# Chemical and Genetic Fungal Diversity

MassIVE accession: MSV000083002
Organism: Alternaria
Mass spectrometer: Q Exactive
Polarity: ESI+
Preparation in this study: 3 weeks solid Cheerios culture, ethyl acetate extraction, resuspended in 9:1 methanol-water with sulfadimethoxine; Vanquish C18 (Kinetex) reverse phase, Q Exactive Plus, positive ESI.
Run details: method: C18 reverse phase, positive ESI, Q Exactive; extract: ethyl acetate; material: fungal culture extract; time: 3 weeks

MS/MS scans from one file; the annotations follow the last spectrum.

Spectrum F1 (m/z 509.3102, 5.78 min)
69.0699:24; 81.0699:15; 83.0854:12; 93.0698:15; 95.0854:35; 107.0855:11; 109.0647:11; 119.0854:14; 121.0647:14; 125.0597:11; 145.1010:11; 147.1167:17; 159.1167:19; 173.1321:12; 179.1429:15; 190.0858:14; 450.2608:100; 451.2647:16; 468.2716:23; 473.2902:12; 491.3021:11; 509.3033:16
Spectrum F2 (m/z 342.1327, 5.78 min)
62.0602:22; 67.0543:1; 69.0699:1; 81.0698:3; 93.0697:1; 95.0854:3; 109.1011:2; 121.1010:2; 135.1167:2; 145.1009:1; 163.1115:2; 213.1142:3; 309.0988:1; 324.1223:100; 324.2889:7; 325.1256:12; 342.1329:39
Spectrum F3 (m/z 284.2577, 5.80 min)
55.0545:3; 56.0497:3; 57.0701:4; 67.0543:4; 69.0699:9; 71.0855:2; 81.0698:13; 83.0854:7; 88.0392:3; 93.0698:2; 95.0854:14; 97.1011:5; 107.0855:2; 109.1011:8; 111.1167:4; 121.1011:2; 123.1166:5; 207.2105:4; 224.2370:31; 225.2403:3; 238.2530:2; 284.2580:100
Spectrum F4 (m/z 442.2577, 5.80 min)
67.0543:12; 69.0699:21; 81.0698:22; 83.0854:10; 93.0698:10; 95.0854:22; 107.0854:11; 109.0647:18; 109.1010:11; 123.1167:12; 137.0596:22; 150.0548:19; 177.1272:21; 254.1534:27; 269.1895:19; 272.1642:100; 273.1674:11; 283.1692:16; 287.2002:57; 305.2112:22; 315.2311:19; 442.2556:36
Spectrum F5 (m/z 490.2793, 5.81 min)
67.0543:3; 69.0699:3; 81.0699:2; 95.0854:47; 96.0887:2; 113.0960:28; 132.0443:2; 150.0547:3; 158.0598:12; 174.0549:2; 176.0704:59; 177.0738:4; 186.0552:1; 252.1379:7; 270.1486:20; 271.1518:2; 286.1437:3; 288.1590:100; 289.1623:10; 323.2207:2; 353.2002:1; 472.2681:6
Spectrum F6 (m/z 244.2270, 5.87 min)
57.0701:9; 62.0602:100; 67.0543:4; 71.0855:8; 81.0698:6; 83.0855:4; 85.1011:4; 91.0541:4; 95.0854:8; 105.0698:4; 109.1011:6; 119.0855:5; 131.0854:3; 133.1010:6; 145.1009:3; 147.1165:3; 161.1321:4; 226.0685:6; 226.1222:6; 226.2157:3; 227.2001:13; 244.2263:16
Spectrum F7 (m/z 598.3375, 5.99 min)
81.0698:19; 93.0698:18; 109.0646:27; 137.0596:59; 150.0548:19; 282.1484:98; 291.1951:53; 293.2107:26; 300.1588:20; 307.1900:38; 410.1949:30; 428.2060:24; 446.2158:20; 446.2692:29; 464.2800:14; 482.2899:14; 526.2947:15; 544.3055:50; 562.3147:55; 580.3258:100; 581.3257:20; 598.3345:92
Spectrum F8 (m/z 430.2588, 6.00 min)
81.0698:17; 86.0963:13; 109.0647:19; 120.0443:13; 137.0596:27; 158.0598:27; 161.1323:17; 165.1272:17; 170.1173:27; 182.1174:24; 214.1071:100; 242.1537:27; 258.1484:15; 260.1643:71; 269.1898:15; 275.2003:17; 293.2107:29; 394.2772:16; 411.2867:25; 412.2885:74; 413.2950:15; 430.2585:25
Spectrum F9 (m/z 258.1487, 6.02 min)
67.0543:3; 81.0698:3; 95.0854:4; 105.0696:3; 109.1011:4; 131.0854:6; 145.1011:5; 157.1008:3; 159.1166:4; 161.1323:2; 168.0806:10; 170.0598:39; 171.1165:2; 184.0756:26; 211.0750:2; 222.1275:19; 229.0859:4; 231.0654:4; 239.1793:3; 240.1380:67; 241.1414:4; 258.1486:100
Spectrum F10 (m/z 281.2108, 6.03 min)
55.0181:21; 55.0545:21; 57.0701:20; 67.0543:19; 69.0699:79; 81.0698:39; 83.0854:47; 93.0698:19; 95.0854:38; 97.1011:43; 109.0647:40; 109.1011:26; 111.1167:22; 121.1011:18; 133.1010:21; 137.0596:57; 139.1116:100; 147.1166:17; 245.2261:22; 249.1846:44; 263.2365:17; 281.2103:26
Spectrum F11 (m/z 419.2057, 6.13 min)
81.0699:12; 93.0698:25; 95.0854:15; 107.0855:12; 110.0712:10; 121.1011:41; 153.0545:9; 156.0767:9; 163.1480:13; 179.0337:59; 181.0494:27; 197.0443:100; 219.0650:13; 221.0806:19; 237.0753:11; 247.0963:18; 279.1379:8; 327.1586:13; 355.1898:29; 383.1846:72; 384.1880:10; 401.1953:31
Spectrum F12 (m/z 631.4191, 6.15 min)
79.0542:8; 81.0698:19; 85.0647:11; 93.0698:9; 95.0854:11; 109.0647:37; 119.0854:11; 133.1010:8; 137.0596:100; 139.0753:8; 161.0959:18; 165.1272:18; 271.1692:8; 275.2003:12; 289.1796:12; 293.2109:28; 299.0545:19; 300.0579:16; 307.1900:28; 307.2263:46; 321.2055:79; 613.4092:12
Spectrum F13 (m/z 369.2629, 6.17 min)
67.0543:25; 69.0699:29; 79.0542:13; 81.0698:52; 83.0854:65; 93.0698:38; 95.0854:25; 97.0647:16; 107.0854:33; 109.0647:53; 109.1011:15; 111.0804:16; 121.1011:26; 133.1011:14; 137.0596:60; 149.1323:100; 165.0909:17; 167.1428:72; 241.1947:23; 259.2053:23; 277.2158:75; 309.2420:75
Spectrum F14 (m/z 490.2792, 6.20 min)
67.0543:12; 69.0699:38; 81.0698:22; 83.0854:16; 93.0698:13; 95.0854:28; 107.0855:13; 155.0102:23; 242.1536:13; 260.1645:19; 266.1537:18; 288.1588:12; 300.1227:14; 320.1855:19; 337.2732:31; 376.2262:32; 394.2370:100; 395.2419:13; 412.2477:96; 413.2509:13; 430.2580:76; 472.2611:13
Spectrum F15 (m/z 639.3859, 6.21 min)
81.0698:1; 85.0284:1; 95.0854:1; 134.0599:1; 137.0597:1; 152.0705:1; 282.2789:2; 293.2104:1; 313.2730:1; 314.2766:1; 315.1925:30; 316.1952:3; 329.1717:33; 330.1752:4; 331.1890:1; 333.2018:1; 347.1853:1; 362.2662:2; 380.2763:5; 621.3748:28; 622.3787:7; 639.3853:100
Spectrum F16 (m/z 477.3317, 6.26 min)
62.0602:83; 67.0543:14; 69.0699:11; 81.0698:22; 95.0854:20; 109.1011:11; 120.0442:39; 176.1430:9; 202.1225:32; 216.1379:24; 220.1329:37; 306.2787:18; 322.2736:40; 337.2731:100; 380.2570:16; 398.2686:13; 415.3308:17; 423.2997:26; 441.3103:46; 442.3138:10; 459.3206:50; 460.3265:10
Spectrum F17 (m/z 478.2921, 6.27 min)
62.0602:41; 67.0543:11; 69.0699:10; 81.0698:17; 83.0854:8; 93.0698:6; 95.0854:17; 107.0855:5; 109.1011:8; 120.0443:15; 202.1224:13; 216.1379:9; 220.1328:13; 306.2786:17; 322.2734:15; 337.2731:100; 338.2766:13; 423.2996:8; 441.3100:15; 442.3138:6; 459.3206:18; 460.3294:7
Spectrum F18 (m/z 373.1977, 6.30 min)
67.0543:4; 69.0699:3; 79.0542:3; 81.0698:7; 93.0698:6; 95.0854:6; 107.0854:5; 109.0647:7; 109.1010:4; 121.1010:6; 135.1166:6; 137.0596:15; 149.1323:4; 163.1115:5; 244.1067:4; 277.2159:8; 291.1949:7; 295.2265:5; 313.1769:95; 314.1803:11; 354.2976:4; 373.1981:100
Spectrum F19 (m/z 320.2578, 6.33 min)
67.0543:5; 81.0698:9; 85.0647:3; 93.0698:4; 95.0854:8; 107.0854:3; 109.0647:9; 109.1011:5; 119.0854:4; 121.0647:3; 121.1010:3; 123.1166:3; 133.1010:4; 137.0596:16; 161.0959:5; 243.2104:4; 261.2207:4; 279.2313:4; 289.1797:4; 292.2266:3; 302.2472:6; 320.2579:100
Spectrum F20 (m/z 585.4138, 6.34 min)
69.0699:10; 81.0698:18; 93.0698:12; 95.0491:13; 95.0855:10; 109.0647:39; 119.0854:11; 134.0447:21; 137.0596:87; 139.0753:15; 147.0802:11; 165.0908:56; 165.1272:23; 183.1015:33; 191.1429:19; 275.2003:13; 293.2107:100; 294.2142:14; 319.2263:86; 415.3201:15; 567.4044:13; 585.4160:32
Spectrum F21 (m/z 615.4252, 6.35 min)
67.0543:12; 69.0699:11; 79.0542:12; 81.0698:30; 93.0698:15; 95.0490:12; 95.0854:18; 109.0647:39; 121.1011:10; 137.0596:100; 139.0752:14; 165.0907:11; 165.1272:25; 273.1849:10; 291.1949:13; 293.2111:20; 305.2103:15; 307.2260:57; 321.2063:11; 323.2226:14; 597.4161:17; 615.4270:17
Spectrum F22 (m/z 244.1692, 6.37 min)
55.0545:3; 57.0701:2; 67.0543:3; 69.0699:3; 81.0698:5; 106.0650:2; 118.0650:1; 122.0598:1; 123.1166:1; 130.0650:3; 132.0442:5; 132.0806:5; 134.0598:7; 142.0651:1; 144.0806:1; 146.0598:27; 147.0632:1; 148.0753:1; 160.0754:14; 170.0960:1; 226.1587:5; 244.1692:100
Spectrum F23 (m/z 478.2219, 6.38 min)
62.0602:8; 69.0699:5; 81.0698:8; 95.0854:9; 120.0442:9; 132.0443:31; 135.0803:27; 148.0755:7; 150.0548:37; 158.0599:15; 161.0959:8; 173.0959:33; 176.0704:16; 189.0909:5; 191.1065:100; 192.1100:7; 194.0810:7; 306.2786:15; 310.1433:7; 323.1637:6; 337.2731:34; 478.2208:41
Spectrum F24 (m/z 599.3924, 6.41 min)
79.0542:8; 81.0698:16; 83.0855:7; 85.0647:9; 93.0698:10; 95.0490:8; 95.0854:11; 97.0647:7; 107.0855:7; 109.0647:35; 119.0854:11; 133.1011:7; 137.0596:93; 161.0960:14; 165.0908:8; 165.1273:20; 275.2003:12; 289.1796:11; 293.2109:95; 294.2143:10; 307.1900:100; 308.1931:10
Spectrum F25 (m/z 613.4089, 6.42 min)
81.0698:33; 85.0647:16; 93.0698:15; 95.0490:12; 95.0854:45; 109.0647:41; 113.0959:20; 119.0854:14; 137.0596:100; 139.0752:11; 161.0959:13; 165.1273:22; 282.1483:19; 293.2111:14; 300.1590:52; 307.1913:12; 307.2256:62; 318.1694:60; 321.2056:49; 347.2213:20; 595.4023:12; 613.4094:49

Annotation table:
F1 (509.3102): Composition C28H45O8+; not identified further.
Peaks: 69.0699 C5H9+; 81.0699 C6H9+; 83.0854 C6H11+; 93.0698 C7H9+; 95.0854 C7H11+; 107.0855 C8H11+; 109.0647 C7H9O+; 119.0854 C9H11+; 121.0647 C8H9O+; 125.0597 C7H9O2+; 145.1010 C11H13+; 147.1167 C11H15+; 159.1167 C12H15+; 173.1321 C13H17+; 179.1429 C12H19O+; 450.2608 C25H38O7+•; 468.2716 C25H40O8+•; 473.2902 C28H41O6+
F2 (342.1327): C19H20NO5+; most likely C19H19NO5 as [M+H]+. No structure assigned.
Peaks: 62.0602 C2H8NO+; 324.1223 C19H18NO4+; 342.1329 C19H20NO5+ (precursor)
F3 (284.2577): C17H34NO2+; most likely C17H33NO2 as [M+H]+. No structure assigned.
Peaks: 55.0545 C4H7+; 56.0497 C3H6N+; 57.0701 C4H9+; 67.0543 C5H7+; 69.0699 C5H9+; 71.0855 C5H11+; 81.0698 C6H9+; 83.0854 C6H11+; 88.0392 C3H6NO2+; 93.0698 C7H9+; 95.0854 C7H11+; 97.1011 C7H13+; 107.0855 C8H11+; 109.1011 C8H13+; 111.1167 C8H15+; 123.1166 C9H15+; 207.2105 C15H27+; 224.2370 C15H30N+; 238.2530 C16H32N+; 284.2580 C17H34NO2+ (precursor)
F4 (442.2577): Ion formula probably C26H36NO5+.
Peaks: 67.0543 C5H7+; 69.0699 C5H9+; 81.0698 C6H9+; 83.0854 C6H11+; 93.0698 C7H9+; 95.0854 C7H11+; 107.0854 C8H11+; 109.0647 C7H9O+; 109.1010 C8H13+; 123.1167 C9H15+; 137.0596 C8H9O2+; 150.0548 C8H8NO2+; 177.1272 C12H17O+; 254.1534 C17H20NO+; 269.1895 C19H25O+; 272.1642 C17H22NO2+; 283.1692 C19H23O2+; 287.2002 C19H27O2+; 305.2112 C19H29O3+; 315.2311 C21H31O2+; 442.2556 C26H36NO5+ (precursor)
F5 (490.2793): Ion formula probably C27H40NO7+.
Peaks: 95.0854 C7H11+; 113.0960 C7H13O+; 158.0598 C10H8NO+; 176.0704 C10H10NO2+; 252.1379 C17H18NO+; 270.1486 C17H20NO2+; 288.1590 C17H22NO3+; 472.2681 C27H38NO6+
F6 (244.2270): Fragments are those of a N-acylethanolamine. Mass fits NAE 12:0, C14H29NO2, as [M+H]+. Branching and the place of the chain on the backbone are not determined.
Peaks: 57.0701 C4H9+; 62.0602 C2H8NO+; 71.0855 C5H11+; 81.0698 C6H9+; 95.0854 C7H11+; 109.1011 C8H13+; 119.0855 C9H11+; 133.1010 C10H13+; 227.2001 C14H27O2+; 244.2263 C14H30NO2+ (precursor)
F7 (598.3375): Ion formula probably C34H48NO8+.
Peaks: 81.0698 C6H9+; 93.0698 C7H9+; 109.0646 C7H9O+; 137.0596 C8H9O2+; 150.0548 C8H8NO2+; 282.1484 C18H20NO2+; 291.1951 C18H27O3+; 293.2107 C18H29O3+; 300.1588 C18H22NO3+; 307.1900 C18H27O4+; 410.1949 C24H28NO5+; 428.2060 C24H30NO6+; 446.2158 C24H32NO7+; 446.2692 C29H36NO3+; 464.2800 C29H38NO4+; 482.2899 C29H40NO5+; 526.2947 C34H40NO4+; 544.3055 C34H42NO5+; 562.3147 C34H44NO6+; 580.3258 C34H46NO7+; 598.3345 C34H48NO8+ (precursor)
F8 (430.2588): Composition C25H36NO5+; not identified further.
Peaks: 81.0698 C6H9+; 86.0963 C5H12N+; 109.0647 C7H9O+; 120.0443 C7H6NO+; 137.0596 C8H9O2+; 158.0598 C10H8NO+; 161.1323 C12H17+; 165.1272 C11H17O+; 170.1173 C9H16NO2+; 182.1174 C10H16NO2+; 214.1071 C10H16NO4+; 242.1537 C16H20NO+; 258.1484 C16H20NO2+; 260.1643 C16H22NO2+; 269.1898 C19H25O+; 275.2003 C18H27O2+; 293.2107 C18H29O3+; 430.2585 C25H36NO5+ (precursor)
F9 (258.1487): Precursor ion composition C16H20NO2+; no structure assigned. May be an in-source fragment of F8.
Peaks: 67.0543 C5H7+; 81.0698 C6H9+; 95.0854 C7H11+; 105.0696 C8H9+; 109.1011 C8H13+; 131.0854 C10H11+; 145.1011 C11H13+; 159.1166 C12H15+; 168.0806 C12H10N+; 170.0598 C11H8NO+; 184.0756 C12H10NO+; 222.1275 C16H16N+; 240.1380 C16H18NO+; 258.1486 C16H20NO2+ (precursor)
F10 (281.2108): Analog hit: FA 18:2;O | [M+H-H2O]+ | delta +1.9793 | +O -CH2. That gives C17H29O3+. The link is tentative.
Peaks: 55.0181 C3H3O+; 55.0545 C4H7+; 57.0701 C4H9+; 67.0543 C5H7+; 69.0699 C5H9+; 81.0698 C6H9+; 83.0854 C6H11+; 93.0698 C7H9+; 95.0854 C7H11+; 97.1011 C7H13+; 109.0647 C7H9O+; 109.1011 C8H13+; 111.1167 C8H15+; 133.1010 C10H13+; 139.1116 C9H15O+; 147.1166 C11H15+; 281.2103 C17H29O3+ (precursor)
F11 (419.2057): C23H31O7+; most likely C23H30O7 as [M+H]+. No structure assigned.
Peaks: 81.0699 C6H9+; 93.0698 C7H9+; 95.0854 C7H11+; 107.0855 C8H11+; 153.0545 C8H9O3+; 163.1480 C12H19+; 179.0337 C9H7O4+; 181.0494 C9H9O4+; 197.0443 C9H9O5+; 219.0650 C12H11O4+; 221.0806 C12H13O4+; 237.0753 C12H13O5+; 247.0963 C14H15O4+; 327.1586 C20H23O4+; 355.1898 C22H27O4+; 383.1846 C23H27O5+; 401.1953 C23H29O6+
F12 (631.4191): C37H59O8+; most likely C37H58O8 as [M+H]+. No structure assigned.
Peaks: 79.0542 C6H7+; 81.0698 C6H9+; 85.0647 C5H9O+; 93.0698 C7H9+; 95.0854 C7H11+; 109.0647 C7H9O+; 119.0854 C9H11+; 133.1010 C10H13+; 137.0596 C8H9O2+; 139.0753 C8H11O2+; 161.0959 C11H13O+; 165.1272 C11H17O+; 271.1692 C18H23O2+; 275.2003 C18H27O2+; 289.1796 C18H25O3+; 293.2109 C18H29O3+; 299.0545 C16H11O6+; 307.1900 C18H27O4+; 307.2263 C19H31O3+; 321.2055 C19H29O4+; 613.4092 C37H57O7+
F13 (369.2629): Composition C21H37O5+; not identified further.
Peaks: 67.0543 C5H7+; 69.0699 C5H9+; 79.0542 C6H7+; 81.0698 C6H9+; 83.0854 C6H11+; 93.0698 C7H9+; 95.0854 C7H11+; 97.0647 C6H9O+; 107.0854 C8H11+; 109.0647 C7H9O+; 109.1011 C8H13+; 111.0804 C7H11O+; 133.1011 C10H13+; 137.0596 C8H9O2+; 149.1323 C11H17+; 165.0909 C10H13O2+; 167.1428 C11H19O+; 241.1947 C18H25+; 259.2053 C18H27O+; 277.2158 C18H29O2+; 309.2420 C19H33O3+
F14 (490.2792): Composition C27H40NO7+; not identified further.
Peaks: 67.0543 C5H7+; 69.0699 C5H9+; 81.0698 C6H9+; 83.0854 C6H11+; 93.0698 C7H9+; 95.0854 C7H11+; 107.0855 C8H11+; 242.1536 C16H20NO+; 260.1645 C16H22NO2+; 266.1537 C18H20NO+; 288.1588 C17H22NO3+; 300.1227 C17H18NO4+; 320.1855 C18H26NO4+; 337.2732 C21H37O3+; 376.2262 C25H30NO2+; 394.2370 C25H32NO3+; 412.2477 C25H34NO4+; 430.2580 C25H36NO5+
F15 (639.3859): C36H56NaO8+; most likely C36H56O8 as [M+Na]+. No structure assigned.
Peaks: 315.1925 C18H28NaO3+; 329.1717 C18H26NaO4+; 621.3748 C36H54NaO7+; 639.3853 C36H56NaO8+ (precursor)
F16 (477.3317): Composition C27H45N2O5+; not identified further.
Peaks: 62.0602 C2H8NO+; 67.0543 C5H7+; 69.0699 C5H9+; 81.0698 C6H9+; 95.0854 C7H11+; 109.1011 C8H13+; 120.0442 C7H6NO+; 176.1430 C12H18N+; 202.1225 C13H16NO+; 216.1379 C14H18NO+; 220.1329 C13H18NO2+; 306.2787 C20H36NO+; 322.2736 C20H36NO2+; 337.2731 C21H37O3+; 380.2570 C25H34NO2+; 398.2686 C25H36NO3+; 415.3308 C26H43N2O2+; 423.2997 C27H39N2O2+; 441.3103 C27H41N2O3+; 459.3206 C27H43N2O4+
F17 (478.2921): Fragments are those of a lysophosphatidylethanolamine. Mass fits LPE 18:2, C23H44NO7P, as [M+H]+. Double-bond position and branching are not determined.
Peaks: 62.0602 C2H8NO+; 67.0543 C5H7+; 69.0699 C5H9+; 81.0698 C6H9+; 83.0854 C6H11+; 93.0698 C7H9+; 95.0854 C7H11+; 107.0855 C8H11+; 109.1011 C8H13+; 120.0443 C7H6NO+; 202.1224 C13H16NO+; 216.1379 C14H18NO+; 220.1328 C13H18NO2+; 306.2786 C20H36NO+; 322.2734 C20H36NO2+; 337.2731 C21H37O3+
F18 (373.1977): C20H30NaO5+; most likely C20H30O5 as [M+Na]+. No structure assigned.
Peaks: 67.0543 C5H7+; 81.0698 C6H9+; 93.0698 C7H9+; 95.0854 C7H11+; 107.0854 C8H11+; 109.0647 C7H9O+; 109.1010 C8H13+; 135.1166 C10H15+; 137.0596 C8H9O2+; 149.1323 C11H17+; 163.1115 C11H15O+; 277.2159 C18H29O2+; 291.1949 C18H27O3+; 313.1769 C18H26NaO3+; 373.1981 C20H30NaO5+ (precursor)
F19 (320.2578): Composition C20H34NO2+; not identified further.
Peaks: 67.0543 C5H7+; 81.0698 C6H9+; 85.0647 C5H9O+; 93.0698 C7H9+; 95.0854 C7H11+; 107.0854 C8H11+; 109.0647 C7H9O+; 109.1011 C8H13+; 119.0854 C9H11+; 121.0647 C8H9O+; 123.1166 C9H15+; 133.1010 C10H13+; 137.0596 C8H9O2+; 161.0959 C11H13O+; 243.2104 C18H27+; 261.2207 C18H29O+; 279.2313 C18H31O2+; 292.2266 C18H30NO2+; 302.2472 C20H32NO+; 320.2579 C20H34NO2+ (precursor)
F20 (585.4138): Composition C36H57O6+; not identified further.
Peaks: 69.0699 C5H9+; 81.0698 C6H9+; 93.0698 C7H9+; 95.0491 C6H7O+; 95.0855 C7H11+; 109.0647 C7H9O+; 119.0854 C9H11+; 137.0596 C8H9O2+; 139.0753 C8H11O2+; 147.0802 C10H11O+; 165.0908 C10H13O2+; 165.1272 C11H17O+; 183.1015 C10H15O3+; 191.1429 C13H19O+; 275.2003 C18H27O2+; 293.2107 C18H29O3+; 319.2263 C20H31O3+; 415.3201 C27H43O3+; 567.4044 C36H55O5+; 585.4160 C36H57O6+ (precursor)
F21 (615.4252): Composition C37H59O7+; not identified further.
Peaks: 67.0543 C5H7+; 69.0699 C5H9+; 79.0542 C6H7+; 81.0698 C6H9+; 93.0698 C7H9+; 95.0490 C6H7O+; 95.0854 C7H11+; 109.0647 C7H9O+; 137.0596 C8H9O2+; 139.0752 C8H11O2+; 165.0907 C10H13O2+; 165.1272 C11H17O+; 273.1849 C18H25O2+; 291.1949 C18H27O3+; 293.2111 C18H29O3+; 305.2103 C19H29O3+; 307.2260 C19H31O3+; 321.2063 C19H29O4+; 323.2226 C19H31O4+; 597.4161 C37H57O6+; 615.4270 C37H59O7+ (precursor)
F22 (244.1692): Composition C16H22NO+; not identified further.
Peaks: 55.0545 C4H7+; 57.0701 C4H9+; 67.0543 C5H7+; 69.0699 C5H9+; 81.0698 C6H9+; 106.0650 C7H8N+; 118.0650 C8H8N+; 122.0598 C7H8NO+; 130.0650 C9H8N+; 132.0442 C8H6NO+; 132.0806 C9H10N+; 134.0598 C8H8NO+; 146.0598 C9H8NO+; 160.0754 C10H10NO+; 170.0960 C12H12N+; 226.1587 C16H20N+; 244.1692 C16H22NO+ (precursor)
F23 (478.2219): C28H32NO6+; most likely C28H31NO6 as [M+H]+. No structure assigned. Likely class: Benzene and substituted derivatives.
Peaks: 62.0602 C2H8NO+; 69.0699 C5H9+; 81.0698 C6H9+; 95.0854 C7H11+; 120.0442 C7H6NO+; 132.0443 C8H6NO+; 135.0803 C9H11O+; 148.0755 C9H10NO+; 150.0548 C8H8NO2+; 158.0599 C10H8NO+; 161.0959 C11H13O+; 173.0959 C12H13O+; 176.0704 C10H10NO2+; 189.0909 C12H13O2+; 191.1065 C12H15O2+; 194.0810 C10H12NO3+; 310.1433 C19H20NO3+; 323.1637 C21H23O3+; 478.2208 C28H32NO6+ (precursor)
Possible structures for C28H31NO6 [M+H]+ (probability): CC(C)(c1ccc(OCC(O)CNc2ccccc2C(=O)O)cc1)c1ccc(OCC2CO2)cc1 (in silico): 0.22; none of these: 0.78
F24 (599.3924): Composition C36H55O7+; not identified further.
Peaks: 79.0542 C6H7+; 81.0698 C6H9+; 83.0855 C6H11+; 85.0647 C5H9O+; 93.0698 C7H9+; 95.0490 C6H7O+; 95.0854 C7H11+; 97.0647 C6H9O+; 107.0855 C8H11+; 109.0647 C7H9O+; 119.0854 C9H11+; 133.1011 C10H13+; 137.0596 C8H9O2+; 161.0960 C11H13O+; 165.0908 C10H13O2+; 165.1273 C11H17O+; 275.2003 C18H27O2+; 289.1796 C18H25O3+; 293.2109 C18H29O3+; 307.1900 C18H27O4+
F25 (613.4089): Composition C37H57O7+; not identified further.
Peaks: 81.0698 C6H9+; 85.0647 C5H9O+; 93.0698 C7H9+; 95.0490 C6H7O+; 95.0854 C7H11+; 109.0647 C7H9O+; 113.0959 C7H13O+; 119.0854 C9H11+; 137.0596 C8H9O2+; 139.0752 C8H11O2+; 161.0959 C11H13O+; 165.1273 C11H17O+; 293.2111 C18H29O3+; 307.2256 C19H31O3+; 321.2056 C19H29O4+; 347.2213 C21H31O4+; 613.4094 C37H57O7+ (precursor)
